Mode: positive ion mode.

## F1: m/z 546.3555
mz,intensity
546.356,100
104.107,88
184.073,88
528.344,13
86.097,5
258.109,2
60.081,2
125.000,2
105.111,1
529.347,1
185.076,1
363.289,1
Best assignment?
Assigned ions: 528.344 C28H51NO6P+, 184.073 C5H15NO4P+, 104.107 C5H14NO+. Level 3: LPC 20:3 | C28H52NO7P | [M+H]+. Eluted at 51.2 min.

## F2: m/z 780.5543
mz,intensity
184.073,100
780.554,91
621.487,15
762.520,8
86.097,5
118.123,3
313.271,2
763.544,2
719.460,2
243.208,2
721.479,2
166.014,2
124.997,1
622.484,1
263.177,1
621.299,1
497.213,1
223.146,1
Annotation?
PC 36:5, C44H78NO8P, [M+H]+; phosphatidylcholine by its class-specific fragments. Eluted at 58.9 min.

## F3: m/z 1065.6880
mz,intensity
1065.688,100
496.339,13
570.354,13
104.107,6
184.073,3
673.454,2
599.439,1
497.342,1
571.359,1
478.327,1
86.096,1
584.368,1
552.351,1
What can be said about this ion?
No annotation. Eluted at 51.0 min.

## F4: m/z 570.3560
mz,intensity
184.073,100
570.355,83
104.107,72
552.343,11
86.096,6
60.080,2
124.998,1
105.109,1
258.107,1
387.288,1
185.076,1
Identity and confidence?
Lipid: LPC 22:5 (C30H52NO7P, [M+H]+). Eluted at 51.0 min.

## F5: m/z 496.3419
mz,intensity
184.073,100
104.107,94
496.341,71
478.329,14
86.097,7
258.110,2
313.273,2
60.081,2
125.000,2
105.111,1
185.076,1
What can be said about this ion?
Peaks explained: 478.329 C24H49NO6P+, 184.073 C5H15NO4P+, 104.107 C5H14NO+, 86.097 C5H12N+. LPC 16:0, C24H50NO7P, [M+H]+; lysophosphatidylcholine by its class-specific fragments. Eluted at 51.2 min.

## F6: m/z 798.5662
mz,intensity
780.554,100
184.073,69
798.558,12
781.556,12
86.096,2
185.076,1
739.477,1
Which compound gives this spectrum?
Peaks explained: 780.554 C44H79NO8P+, 184.073 C5H15NO4P+. [M+H]+ of PC 36:4;O, C44H80NO9P. Eluted at 59.0 min.

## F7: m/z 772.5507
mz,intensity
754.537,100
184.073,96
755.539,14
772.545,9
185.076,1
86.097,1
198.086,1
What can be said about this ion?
No confident match or formula. Eluted at 58.0 min.

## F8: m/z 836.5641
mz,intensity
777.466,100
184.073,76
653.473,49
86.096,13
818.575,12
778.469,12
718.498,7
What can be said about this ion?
Unassigned. Eluted at 57.0 min.

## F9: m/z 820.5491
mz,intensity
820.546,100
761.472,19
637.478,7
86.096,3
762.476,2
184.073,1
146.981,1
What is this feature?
Ion C44H80NNaO9P+, likely [M+Na]+ of C44H80NO9P; structure open. Likely class: Glycerophospholipids. Eluted at 59.1 min.

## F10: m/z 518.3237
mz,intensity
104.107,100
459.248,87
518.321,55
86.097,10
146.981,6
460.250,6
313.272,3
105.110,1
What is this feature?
LPC 16:0, C24H50NO7P, [M+Na]+ (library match). Branching and the place of the chain on the backbone are not determined. Eluted at 50.7 min.

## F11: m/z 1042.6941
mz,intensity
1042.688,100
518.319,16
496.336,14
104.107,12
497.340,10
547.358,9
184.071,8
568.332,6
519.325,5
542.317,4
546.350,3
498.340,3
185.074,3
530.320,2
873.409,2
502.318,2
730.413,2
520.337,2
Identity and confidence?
Unknown. Eluted at 50.6 min.

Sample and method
Organism: Homo sapiens
MS platform: 6545 Q-TOF LC/MS
Project: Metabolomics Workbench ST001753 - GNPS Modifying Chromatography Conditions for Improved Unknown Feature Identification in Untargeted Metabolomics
